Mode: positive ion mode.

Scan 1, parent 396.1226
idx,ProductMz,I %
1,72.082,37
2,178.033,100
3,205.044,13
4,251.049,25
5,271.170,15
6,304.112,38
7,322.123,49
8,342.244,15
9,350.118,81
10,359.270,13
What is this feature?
C17H22N3O6S+; most likely C17H21N3O6S as [M+H]+. No structure assigned. Class: Carboxylic acids and derivatives. Estimated probability 0.77. Eluted at 9.9 min.
Peaks: 350.118 = C16H20N3O4S+ (loss of CH2O2) | 322.123 = C15H20N3O3S+ (loss of C2H2O3) | 304.112 = C15H18N3O2S+ (loss of C2H4O4) | 271.170 = C16H21N3O+• | 251.049 = C11H11N2O3S+ | 205.044 = C10H9N2OS+ | 178.033 = C9H8NOS+ | 72.082 = C4H10N+

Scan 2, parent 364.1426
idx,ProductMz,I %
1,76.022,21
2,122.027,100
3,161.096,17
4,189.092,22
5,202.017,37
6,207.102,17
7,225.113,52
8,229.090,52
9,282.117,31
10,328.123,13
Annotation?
C15H26NO7S+; most likely C15H25NO7S as [M+H]+. No structure assigned. Class: Carboxylic acids and derivatives. Estimated probability 0.96. Eluted at 10.0 min.
Peaks: 328.123 = C15H22NO5S+ (loss of 2 H2O) | 282.117 = C14H20NO3S+ (loss of CH6O4) | 229.090 = C11H17O3S+ | 225.113 = C12H17O4+ | 207.102 = C12H15O3+ | 202.017 = C7H8NO4S+ | 189.092 = C12H13O2+ | 161.096 = C11H13O+ | 122.027 = C3H8NO2S+ | 76.022 = C2H6NS+

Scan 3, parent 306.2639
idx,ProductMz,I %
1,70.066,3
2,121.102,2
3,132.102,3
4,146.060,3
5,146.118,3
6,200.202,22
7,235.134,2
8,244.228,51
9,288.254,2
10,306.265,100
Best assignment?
Ion formula C16H36NO4+; adduct and structure open. Estimated probability 0.99. Eluted at 10.0 min.
Peaks: 306.265 = C16H36NO4+ precursor | 288.254 = C16H34NO3+ (loss of H2O) | 244.228 = C14H30NO2+ (loss of C2H6O2) | 200.202 = C12H26NO+ | 146.118 = C7H16NO2+ | 132.102 = C6H14NO2+ | 121.102 = C9H13+ | 70.066 = C4H8N+

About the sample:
Sample origin: Mus musculus
MS platform: Q-Exactive
Study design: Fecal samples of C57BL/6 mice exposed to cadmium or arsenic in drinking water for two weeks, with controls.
Method: nanoLC Q-Exactive positive DDA
Time: 2 weeks exposure
Medium: drinking water
Material: feces
Strain: C57BL/6
Data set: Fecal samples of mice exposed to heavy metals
